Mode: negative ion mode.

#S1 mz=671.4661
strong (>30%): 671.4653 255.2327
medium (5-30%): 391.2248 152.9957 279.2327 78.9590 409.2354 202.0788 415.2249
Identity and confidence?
[M-H]- of PA 16:0_18:2, C37H69O8P (rule-based lipid annotation).
Peaks:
  78.9590 = O3P-
  152.9957 = C3H6O5P-
  255.2327 = C16H31O2-
  279.2327 = C18H31O2-
  391.2248 = C19H36O6P-
  409.2354 = C19H38O7P-
  415.2249 = C21H36O6P-
  671.4653 = precursor

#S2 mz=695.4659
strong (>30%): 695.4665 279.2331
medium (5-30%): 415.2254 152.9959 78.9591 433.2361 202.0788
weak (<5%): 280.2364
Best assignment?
Lipid: PA 18:2_18:2 (C39H69O8P, [M-H]-).
Peaks:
  78.9591 = O3P-
  152.9959 = C3H6O5P-
  279.2331 = C18H31O2-
  415.2254 = C21H36O6P-
  433.2361 = C21H38O7P-
  695.4665 = precursor

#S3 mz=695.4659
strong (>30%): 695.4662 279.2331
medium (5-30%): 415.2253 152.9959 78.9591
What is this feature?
Composition C39H68O8P-; not identified further. Class: Glycerophospholipids.
Peaks:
  78.9591 = O3P-
  152.9959 = C3H6O5P-
  279.2331 = C18H31O2-
  415.2253 = C21H36O6P-
  695.4662 = precursor

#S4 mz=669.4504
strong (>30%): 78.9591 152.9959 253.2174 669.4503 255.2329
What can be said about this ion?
Ion C37H66O8P-, likely [M-H]- of C37H67O8P; structure open. Class: Glycerophospholipids.
Peaks:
  78.9591 = O3P-
  152.9959 = C3H6O5P-
  253.2174 = C16H29O2-
  255.2329 = C16H31O2-
  669.4503 = precursor

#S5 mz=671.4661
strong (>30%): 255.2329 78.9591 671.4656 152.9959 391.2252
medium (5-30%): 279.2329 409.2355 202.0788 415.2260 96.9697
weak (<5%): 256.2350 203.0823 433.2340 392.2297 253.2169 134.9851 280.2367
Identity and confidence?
Level 3: PA 16:0_18:2 | C37H69O8P | [M-H]-.
Peaks:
  78.9591 = O3P-
  96.9697 = H2O4P-
  152.9959 = C3H6O5P-
  255.2329 = C16H31O2-
  279.2329 = C18H31O2-
  391.2252 = C19H36O6P-
  409.2355 = C19H38O7P-
  415.2260 = C21H36O6P-
  671.4656 = precursor

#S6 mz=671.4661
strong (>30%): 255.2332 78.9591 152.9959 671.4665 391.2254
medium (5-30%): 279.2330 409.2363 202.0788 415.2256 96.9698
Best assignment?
[M-H]- of PA 16:0_18:2, C37H69O8P (rule-based lipid annotation). Chain lengths come from the fragments; sn-positions and double-bond positions are open.
Peaks:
  78.9591 = O3P-
  96.9698 = H2O4P-
  152.9959 = C3H6O5P-
  255.2332 = C16H31O2-
  279.2330 = C18H31O2-
  391.2254 = C19H36O6P-
  409.2363 = C19H38O7P-
  415.2256 = C21H36O6P-
  671.4665 = precursor

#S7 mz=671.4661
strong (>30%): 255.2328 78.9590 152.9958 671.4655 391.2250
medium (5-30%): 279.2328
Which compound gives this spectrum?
Level 3: PA 16:0_18:2 | C37H69O8P | [M-H]-.
Peaks:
  78.9590 = O3P-
  152.9958 = C3H6O5P-
  255.2328 = C16H31O2-
  279.2328 = C18H31O2-
  391.2250 = C19H36O6P-
  671.4655 = precursor

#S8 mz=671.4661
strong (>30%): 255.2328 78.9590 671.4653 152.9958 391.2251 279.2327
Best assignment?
[M-H]- of PA 16:0_18:2, C37H69O8P (rule-based lipid annotation).
Peaks:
  78.9590 = O3P-
  152.9958 = C3H6O5P-
  255.2328 = C16H31O2-
  279.2327 = C18H31O2-
  391.2251 = C19H36O6P-
  671.4653 = precursor
